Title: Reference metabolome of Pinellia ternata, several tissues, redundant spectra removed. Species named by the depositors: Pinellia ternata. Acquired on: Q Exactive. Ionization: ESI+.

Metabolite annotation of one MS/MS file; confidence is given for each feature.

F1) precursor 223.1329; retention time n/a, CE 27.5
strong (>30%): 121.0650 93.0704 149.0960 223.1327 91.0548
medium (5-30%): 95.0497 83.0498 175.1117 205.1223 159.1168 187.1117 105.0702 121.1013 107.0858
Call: Ion formula C13H19O3+; adduct and structure open.
Peaks: 83.0498 = C5H7O+ | 91.0548 = C7H7+ | 93.0704 = C7H9+ | 95.0497 = C6H7O+ | 105.0702 = C8H9+ | 107.0858 = C8H11+ | 121.0650 = C8H9O+ | 121.1013 = C9H13+ | 149.0960 = C10H13O+ | 159.1168 = C12H15+ | 175.1117 = C12H15O+ | 187.1117 = C13H15O+ | 205.1223 = C13H17O2+ | 223.1327 = precursor

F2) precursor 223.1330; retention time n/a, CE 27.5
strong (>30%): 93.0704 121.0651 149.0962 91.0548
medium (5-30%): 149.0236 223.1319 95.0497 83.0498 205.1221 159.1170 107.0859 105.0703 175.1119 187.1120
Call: Ion formula C13H19O3+; adduct and structure open.
Peaks: 83.0498 = C5H7O+ | 91.0548 = C7H7+ | 93.0704 = C7H9+ | 95.0497 = C6H7O+ | 105.0703 = C8H9+ | 107.0859 = C8H11+ | 121.0651 = C8H9O+ | 149.0962 = C10H13O+ | 159.1170 = C12H15+ | 175.1119 = C12H15O+ | 187.1120 = C13H15O+ | 205.1221 = C13H17O2+ | 223.1319 = precursor

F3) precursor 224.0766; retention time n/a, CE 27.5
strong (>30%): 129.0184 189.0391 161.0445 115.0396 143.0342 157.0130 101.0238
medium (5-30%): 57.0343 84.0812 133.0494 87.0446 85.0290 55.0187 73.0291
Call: Ion formula C7H14NO7+; adduct and structure open.
Peaks: 55.0187 = C3H3O+ | 57.0343 = C3H5O+ | 73.0291 = C3H5O2+ | 85.0290 = C4H5O2+ | 87.0446 = C4H7O2+ | 101.0238 = C4H5O3+ | 115.0396 = C5H7O3+ | 129.0184 = C5H5O4+ | 133.0494 = C5H9O4+ | 143.0342 = C6H7O4+ | 157.0130 = C6H5O5+ | 161.0445 = C6H9O5+ | 189.0391 = C7H9O6+

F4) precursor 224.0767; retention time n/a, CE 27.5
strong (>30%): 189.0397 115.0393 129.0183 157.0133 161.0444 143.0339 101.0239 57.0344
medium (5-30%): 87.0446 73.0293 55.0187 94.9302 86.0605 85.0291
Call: C7H14NO7+; most likely C7H10O7 as [M+NH4]+. No structure assigned.
Peaks: 55.0187 = C3H3O+ | 57.0344 = C3H5O+ | 73.0293 = C3H5O2+ | 85.0291 = C4H5O2+ | 87.0446 = C4H7O2+ | 101.0239 = C4H5O3+ | 115.0393 = C5H7O3+ | 129.0183 = C5H5O4+ | 143.0339 = C6H7O4+ | 157.0133 = C6H5O5+ | 161.0444 = C6H9O5+ | 189.0397 = C7H9O6+

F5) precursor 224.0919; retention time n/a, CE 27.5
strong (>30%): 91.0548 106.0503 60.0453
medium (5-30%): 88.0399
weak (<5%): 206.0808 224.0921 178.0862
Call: C11H14NO4+; most likely C11H13NO4 as [M+H]+. No structure assigned. Class: Carboxylic acids and derivatives.
Peaks: 60.0453 = C2H6NO+ | 88.0399 = C3H6NO2+ | 91.0548 = C7H7+ | 106.0503 = C3H8NO3+ | 206.0808 = C11H12NO3+ | 224.0921 = precursor
Chance of each structure for C11H13NO4 [M+H]+: 23% phenylacetylserine, O=C(Cc1ccccc1)NC(CO)C(=O)O | 77% none of these

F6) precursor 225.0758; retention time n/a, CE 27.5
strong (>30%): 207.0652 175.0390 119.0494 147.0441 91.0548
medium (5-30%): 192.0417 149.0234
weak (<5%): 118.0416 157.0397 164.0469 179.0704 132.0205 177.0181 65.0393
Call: Sinapic acid, C11H12O5, [M+H]+, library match (level 2). SMILES COc1cc(C=CC(=O)O)cc(OC)c1O.
Peaks: 65.0393 = C5H5+ | 91.0548 = C7H7+ benzyl/tropylium | 119.0494 = C8H7O+ | 147.0441 = C9H7O2+ coumaroyl acylium | 149.0234 = C8H5O3+ | 175.0390 = C10H7O3+ | 177.0181 = C9H5O4+ | 179.0704 = C10H11O3+ | 192.0417 = C10H8O4+• | 207.0652 = C11H11O4+

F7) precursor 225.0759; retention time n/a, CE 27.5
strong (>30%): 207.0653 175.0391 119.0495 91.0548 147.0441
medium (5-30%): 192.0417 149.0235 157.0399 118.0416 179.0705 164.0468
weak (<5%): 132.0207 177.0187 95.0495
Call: Level 2: Sinapic acid | C11H12O5 | [M+H]+ | COc1cc(C=CC(=O)O)cc(OC)c1O. Compound class: Cinnamic acids and derivatives.
Peaks: 91.0548 = C7H7+ benzyl/tropylium | 95.0495 = C6H7O+ | 119.0495 = C8H7O+ | 147.0441 = C9H7O2+ coumaroyl acylium | 149.0235 = C8H5O3+ | 175.0391 = C10H7O3+ | 177.0187 = C9H5O4+ | 179.0705 = C10H11O3+ | 192.0417 = C10H8O4+• | 207.0653 = C11H11O4+

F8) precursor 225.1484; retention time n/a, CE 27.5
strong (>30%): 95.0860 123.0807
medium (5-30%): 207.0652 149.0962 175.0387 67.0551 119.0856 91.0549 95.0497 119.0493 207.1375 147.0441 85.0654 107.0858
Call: Ion formula C13H21O3+; adduct and structure open.
Peaks: 67.0551 = C5H7+ | 85.0654 = C5H9O+ | 91.0549 = C7H7+ | 95.0497 = C6H7O+ | 95.0860 = C7H11+ | 107.0858 = C8H11+ | 119.0493 = C8H7O+ | 119.0856 = C9H11+ | 123.0807 = C8H11O+ | 149.0962 = C10H13O+ | 207.1375 = C13H19O2+

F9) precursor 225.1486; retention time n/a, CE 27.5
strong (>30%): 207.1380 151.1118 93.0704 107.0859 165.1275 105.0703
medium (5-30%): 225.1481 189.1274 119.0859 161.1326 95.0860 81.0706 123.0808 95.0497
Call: C13H21O3+; most likely C13H20O3 as [M+H]+. No structure assigned.
Peaks: 81.0706 = C6H9+ | 93.0704 = C7H9+ | 95.0497 = C6H7O+ | 95.0860 = C7H11+ | 105.0703 = C8H9+ | 107.0859 = C8H11+ | 119.0859 = C9H11+ | 123.0808 = C8H11O+ | 151.1118 = C10H15O+ | 161.1326 = C12H17+ | 165.1275 = C11H17O+ | 189.1274 = C13H17O+ | 207.1380 = C13H19O2+ | 225.1481 = precursor

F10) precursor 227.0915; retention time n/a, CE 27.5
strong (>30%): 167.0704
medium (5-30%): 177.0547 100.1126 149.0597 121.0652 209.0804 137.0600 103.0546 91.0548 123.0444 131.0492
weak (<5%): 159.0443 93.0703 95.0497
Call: C11H15O5+; most likely C11H14O5 as [M+H]+. No structure assigned.
Peaks: 91.0548 = C7H7+ | 103.0546 = C8H7+ | 121.0652 = C8H9O+ | 123.0444 = C7H7O2+ | 131.0492 = C9H7O+ | 137.0600 = C8H9O2+ | 149.0597 = C9H9O2+ | 167.0704 = C9H11O3+ | 177.0547 = C10H9O3+ | 209.0804 = C11H13O4+

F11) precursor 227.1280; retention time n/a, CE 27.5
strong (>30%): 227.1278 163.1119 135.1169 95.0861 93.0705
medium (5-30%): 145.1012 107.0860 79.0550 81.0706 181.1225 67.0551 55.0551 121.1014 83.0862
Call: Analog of Dihydroactinidiolide (CC1(C)CCCC2(C)OC(=O)C=C12); mass difference +46.0055, +CH2O2. That gives C12H18O4 ([M+H]+). The link is tentative.
Peaks: 55.0551 = C4H7+ | 67.0551 = C5H7+ | 79.0550 = C6H7+ | 81.0706 = C6H9+ | 93.0705 = C7H9+ | 95.0861 = C7H11+ | 107.0860 = C8H11+ | 121.1014 = C9H13+ | 135.1169 = C10H15+ | 145.1012 = C11H13+ | 163.1119 = C11H15O+ | 181.1225 = C11H17O2+ | 227.1278 = precursor

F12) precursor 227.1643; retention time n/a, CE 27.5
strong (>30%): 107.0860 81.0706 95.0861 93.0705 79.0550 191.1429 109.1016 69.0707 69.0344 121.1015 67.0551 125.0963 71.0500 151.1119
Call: C13H23O3+; most likely C13H22O3 as [M+H]+. No structure assigned.
Peaks: 67.0551 = C5H7+ | 69.0344 = C4H5O+ | 69.0707 = C5H9+ | 71.0500 = C4H7O+ | 79.0550 = C6H7+ | 81.0706 = C6H9+ | 93.0705 = C7H9+ | 95.0861 = C7H11+ | 107.0860 = C8H11+ | 109.1016 = C8H13+ | 121.1015 = C9H13+ | 125.0963 = C8H13O+ | 151.1119 = C10H15O+ | 191.1429 = C13H19O+

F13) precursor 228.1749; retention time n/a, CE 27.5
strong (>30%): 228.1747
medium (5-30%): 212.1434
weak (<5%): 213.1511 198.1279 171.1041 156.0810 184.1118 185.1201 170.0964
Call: C16H22N+; most likely C16H21N as [M+H]+. No structure assigned. Class: Quinolines and derivatives.
Peaks: 156.0810 = C11H10N+ | 184.1118 = C13H14N+ | 198.1279 = C14H16N+ | 212.1434 = C15H18N+ | 213.1511 = C15H19N+• | 228.1747 = precursor

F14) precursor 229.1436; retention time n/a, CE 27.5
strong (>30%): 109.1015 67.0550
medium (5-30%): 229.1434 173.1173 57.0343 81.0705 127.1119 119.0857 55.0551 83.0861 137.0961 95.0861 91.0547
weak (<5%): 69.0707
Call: C12H21O4+; most likely C12H20O4 as [M+H]+. No structure assigned.
Peaks: 55.0551 = C4H7+ | 57.0343 = C3H5O+ | 67.0550 = C5H7+ | 69.0707 = C5H9+ | 81.0705 = C6H9+ | 83.0861 = C6H11+ | 91.0547 = C7H7+ | 95.0861 = C7H11+ | 109.1015 = C8H13+ | 119.0857 = C9H11+ | 127.1119 = C8H15O+ | 137.0961 = C9H13O+ | 173.1173 = C9H17O3+ | 229.1434 = precursor

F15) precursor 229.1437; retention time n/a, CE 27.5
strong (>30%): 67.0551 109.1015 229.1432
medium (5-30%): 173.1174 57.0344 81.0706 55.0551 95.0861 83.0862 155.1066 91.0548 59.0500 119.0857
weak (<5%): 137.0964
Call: C12H21O4+; most likely C12H20O4 as [M+H]+. No structure assigned.
Peaks: 55.0551 = C4H7+ | 57.0344 = C3H5O+ | 59.0500 = C3H7O+ | 67.0551 = C5H7+ | 81.0706 = C6H9+ | 83.0862 = C6H11+ | 91.0548 = C7H7+ | 95.0861 = C7H11+ | 109.1015 = C8H13+ | 119.0857 = C9H11+ | 137.0964 = C9H13O+ | 155.1066 = C9H15O2+ | 173.1174 = C9H17O3+ | 229.1432 = precursor

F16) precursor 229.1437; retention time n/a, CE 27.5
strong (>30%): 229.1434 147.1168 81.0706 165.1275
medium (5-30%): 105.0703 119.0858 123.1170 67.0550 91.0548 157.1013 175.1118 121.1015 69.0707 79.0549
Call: Lipid FA 12:2;O2 (C12H20O4, [M+H]+), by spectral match. Only the carbons, unsaturation and extra oxygens of the chain are known. Belongs to fatty acid.
Peaks: 67.0550 = C5H7+ | 69.0707 = C5H9+ | 79.0549 = C6H7+ | 81.0706 = C6H9+ | 91.0548 = C7H7+ | 105.0703 = C8H9+ | 119.0858 = C9H11+ | 121.1015 = C9H13+ | 123.1170 = C9H15+ | 147.1168 = C11H15+ | 157.1013 = C12H13+ | 165.1275 = C11H17O+ | 175.1118 = C12H15O+ | 229.1434 = precursor

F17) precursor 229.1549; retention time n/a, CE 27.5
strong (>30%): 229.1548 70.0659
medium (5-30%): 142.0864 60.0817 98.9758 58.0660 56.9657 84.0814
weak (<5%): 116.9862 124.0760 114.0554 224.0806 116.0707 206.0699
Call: Ion formula C11H21N2O3+; adduct and structure open. Class: Carboxylic acids and derivatives.
Peaks: 58.0660 = C3H8N+ | 60.0817 = C3H10N+ | 70.0659 = C4H8N+ | 84.0814 = C5H10N+ | 114.0554 = C5H8NO2+ | 116.0707 = C5H10NO2+ | 124.0760 = C7H10NO+ | 142.0864 = C7H12NO2+ | 229.1548 = precursor
Chance of each structure for C11H20N2O3 [M]+: 30% Tmap, CC(C(=O)N1CCCC1C(=O)[O-])[N+](C)(C)C | 70% none of these

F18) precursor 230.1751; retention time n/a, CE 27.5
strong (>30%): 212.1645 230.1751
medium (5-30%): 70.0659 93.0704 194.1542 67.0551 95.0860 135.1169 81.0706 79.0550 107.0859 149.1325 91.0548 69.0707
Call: C12H24NO3+; most likely C12H23NO3 as [M+H]+. No structure assigned.
Peaks: 67.0551 = C5H7+ | 69.0707 = C5H9+ | 70.0659 = C4H8N+ | 79.0550 = C6H7+ | 81.0706 = C6H9+ | 91.0548 = C7H7+ | 93.0704 = C7H9+ | 95.0860 = C7H11+ | 107.0859 = C8H11+ | 135.1169 = C10H15+ | 149.1325 = C11H17+ | 194.1542 = C12H20NO+ | 212.1645 = C12H22NO2+ | 230.1751 = precursor

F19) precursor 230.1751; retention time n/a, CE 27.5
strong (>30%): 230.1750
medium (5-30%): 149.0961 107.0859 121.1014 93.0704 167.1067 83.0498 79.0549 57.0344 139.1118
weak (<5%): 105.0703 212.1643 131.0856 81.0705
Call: Ion formula C12H24NO3+; adduct and structure open.
Peaks: 57.0344 = C3H5O+ | 79.0549 = C6H7+ | 81.0705 = C6H9+ | 83.0498 = C5H7O+ | 93.0704 = C7H9+ | 105.0703 = C8H9+ | 107.0859 = C8H11+ | 121.1014 = C9H13+ | 131.0856 = C10H11+ | 139.1118 = C9H15O+ | 149.0961 = C10H13O+ | 167.1067 = C10H15O2+ | 212.1643 = C12H22NO2+ | 230.1750 = precursor

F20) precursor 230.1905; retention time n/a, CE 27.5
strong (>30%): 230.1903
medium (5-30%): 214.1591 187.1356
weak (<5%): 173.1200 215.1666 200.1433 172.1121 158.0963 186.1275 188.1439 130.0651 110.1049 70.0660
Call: Ion formula C16H24N+; adduct and structure open.
Peaks: 70.0660 = C4H8N+ | 130.0651 = C9H8N+ | 158.0963 = C11H12N+ | 172.1121 = C12H14N+ | 173.1200 = C12H15N+• | 186.1275 = C13H16N+ | 187.1356 = C13H17N+• | 188.1439 = C13H18N+ | 200.1433 = C14H18N+ | 214.1591 = C15H20N+ | 215.1666 = C15H21N+• | 230.1903 = precursor

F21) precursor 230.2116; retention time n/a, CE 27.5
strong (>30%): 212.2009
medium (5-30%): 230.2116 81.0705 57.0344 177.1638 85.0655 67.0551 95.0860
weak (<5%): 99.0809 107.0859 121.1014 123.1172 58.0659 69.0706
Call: Ion formula C13H28NO2+; adduct and structure open.
Peaks: 57.0344 = C3H5O+ | 67.0551 = C5H7+ | 81.0705 = C6H9+ | 85.0655 = C5H9O+ | 95.0860 = C7H11+ | 99.0809 = C6H11O+ | 107.0859 = C8H11+ | 121.1014 = C9H13+ | 177.1638 = C13H21+ | 212.2009 = C13H26NO+ | 230.2116 = precursor

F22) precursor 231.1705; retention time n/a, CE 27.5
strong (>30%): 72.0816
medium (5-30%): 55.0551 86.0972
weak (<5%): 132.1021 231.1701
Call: C11H23N2O3+; most likely C11H22N2O3 as [M+H]+. No structure assigned.
Peaks: 55.0551 = C4H7+ | 72.0816 = C4H10N+ | 86.0972 = C5H12N+ | 231.1701 = precursor
Chance of each structure for C11H22N2O3 [M+H]+: 8% Valylleucine, CC(C)CC(NC(=O)C(N)C(C)C)C(=O)O | 5% ValylIsoleucine, CCC(C)C(NC(=O)C(N)C(C)C)C(=O)O | 87% none of these

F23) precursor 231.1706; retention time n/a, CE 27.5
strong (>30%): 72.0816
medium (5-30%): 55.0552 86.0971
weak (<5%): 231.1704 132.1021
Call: C11H23N2O3+; most likely C11H22N2O3 as [M+H]+. No structure assigned. Class: Carboxylic acids and derivatives.
Peaks: 55.0552 = C4H7+ | 72.0816 = C4H10N+ | 86.0971 = C5H12N+ | 231.1704 = precursor
Chance of each structure for C11H22N2O3 [M+H]+: 8% Valylleucine, CC(C)CC(NC(=O)C(N)C(C)C)C(=O)O | 5% ValylIsoleucine, CCC(C)C(NC(=O)C(N)C(C)C)C(=O)O | 87% none of these

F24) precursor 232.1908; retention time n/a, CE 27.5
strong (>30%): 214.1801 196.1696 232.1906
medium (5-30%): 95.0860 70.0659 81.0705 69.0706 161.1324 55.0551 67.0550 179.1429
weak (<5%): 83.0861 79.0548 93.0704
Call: C12H26NO3+; most likely C12H25NO3 as [M+H]+. No structure assigned.
Peaks: 55.0551 = C4H7+ | 67.0550 = C5H7+ | 69.0706 = C5H9+ | 70.0659 = C4H8N+ | 79.0548 = C6H7+ | 81.0705 = C6H9+ | 83.0861 = C6H11+ | 93.0704 = C7H9+ | 95.0860 = C7H11+ | 161.1324 = C12H17+ | 179.1429 = C12H19O+ | 196.1696 = C12H22NO+ | 214.1801 = C12H24NO2+ | 232.1906 = precursor

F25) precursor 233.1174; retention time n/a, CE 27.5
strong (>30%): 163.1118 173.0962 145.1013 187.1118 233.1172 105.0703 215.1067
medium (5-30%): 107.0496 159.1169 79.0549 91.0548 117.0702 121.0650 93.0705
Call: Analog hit: 7alpha-Hydroxydehydrocostus lactone | C=C1CCC2(O)C(=C)C(=O)OC2C2C(=C)CCC12 | [M+H]+ | delta -14.0157 | -CH2. Ion C14H17O3+, neutral C14H16O3. Suggests one CH2 fewer (demethylated form or lower homolog). Treat the relationship as a lead only.
Peaks: 79.0549 = C6H7+ | 91.0548 = C7H7+ | 93.0705 = C7H9+ | 105.0703 = C8H9+ | 107.0496 = C7H7O+ | 117.0702 = C9H9+ | 121.0650 = C8H9O+ | 145.1013 = C11H13+ | 159.1169 = C12H15+ | 163.1118 = C11H15O+ | 173.0962 = C12H13O+ | 187.1118 = C13H15O+ | 215.1067 = C14H15O2+ | 233.1172 = precursor

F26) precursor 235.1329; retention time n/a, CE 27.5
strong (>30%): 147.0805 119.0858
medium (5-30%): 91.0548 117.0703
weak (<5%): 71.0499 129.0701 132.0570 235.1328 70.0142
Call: Ion formula C14H19O3+; adduct and structure open.
Peaks: 71.0499 = C4H7O+ | 91.0548 = C7H7+ | 117.0703 = C9H9+ | 119.0858 = C9H11+ | 147.0805 = C10H11O+ | 235.1328 = precursor

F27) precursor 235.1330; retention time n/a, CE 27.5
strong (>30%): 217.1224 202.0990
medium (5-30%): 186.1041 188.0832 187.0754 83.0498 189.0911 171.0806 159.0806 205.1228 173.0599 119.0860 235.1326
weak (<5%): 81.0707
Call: Ion formula C14H19O3+; adduct and structure open.
Peaks: 81.0707 = C6H9+ | 83.0498 = C5H7O+ | 119.0860 = C9H11+ | 159.0806 = C11H11O+ | 171.0806 = C12H11O+ | 173.0599 = C11H9O2+ | 186.1041 = C13H14O+• | 187.0754 = C12H11O2+ | 188.0832 = C12H12O2+• | 189.0911 = C12H13O2+ | 202.0990 = C13H14O2+• | 205.1228 = C13H17O2+ | 217.1224 = C14H17O2+ | 235.1326 = precursor

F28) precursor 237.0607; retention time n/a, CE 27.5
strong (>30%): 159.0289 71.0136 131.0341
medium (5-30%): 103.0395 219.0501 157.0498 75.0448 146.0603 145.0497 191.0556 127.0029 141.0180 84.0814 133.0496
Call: C8H13O8+; most likely C8H12O8 as [M+H]+. No structure assigned.
Peaks: 71.0136 = C3H3O2+ | 75.0448 = C3H7O2+ | 103.0395 = C4H7O3+ | 127.0029 = C5H3O4+ | 131.0341 = C5H7O4+ | 133.0496 = C5H9O4+ | 141.0180 = C6H5O4+ | 145.0497 = C6H9O4+ | 157.0498 = C7H9O4+ | 159.0289 = C6H7O5+ | 191.0556 = C7H11O6+ | 219.0501 = C8H11O7+
Chance of each structure for C8H12O8 [M+H]+: 10% COC(=O)C(O)C(O)(CC(=O)O)C(=O)OC | 90% none of these

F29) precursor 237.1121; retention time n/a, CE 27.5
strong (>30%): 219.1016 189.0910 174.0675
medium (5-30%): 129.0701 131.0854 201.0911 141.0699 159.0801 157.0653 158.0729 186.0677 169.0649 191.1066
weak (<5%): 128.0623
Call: C13H17O4+; most likely C13H16O4 as [M+H]+. No structure assigned.
Peaks: 129.0701 = C10H9+ | 131.0854 = C10H11+ | 141.0699 = C11H9+ | 157.0653 = C11H9O+ | 158.0729 = C11H10O+• | 159.0801 = C11H11O+ | 169.0649 = C12H9O+ | 174.0675 = C11H10O2+• | 189.0910 = C12H13O2+ | 191.1066 = C12H15O2+ | 201.0911 = C13H13O2+ | 219.1016 = C13H15O3+
Chance of each structure for C13H16O4 [M+H]+: 11% COc1cc(C2OCC3COCC32)ccc1O | 3% 7,7-bis(hydroxymethyl)-3-methoxy-8H-naphthalen-2-ol, COc1cc2c(cc1O)CC(CO)(CO)C=C2 | 86% none of these

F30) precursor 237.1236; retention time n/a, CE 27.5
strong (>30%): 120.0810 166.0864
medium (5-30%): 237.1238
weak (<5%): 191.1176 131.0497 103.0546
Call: C12H17N2O3+; most likely C12H16N2O3 as [M+H]+. No structure assigned. Class: Carboxylic acids and derivatives.
Peaks: 120.0810 = C8H10N+ | 166.0864 = C9H12NO2+ | 237.1238 = precursor
Chance of each structure for C12H16N2O3 [M+H]+: 31% Ala-phe, CC(N)C(=O)NC(Cc1ccccc1)C(=O)O | 69% none of these
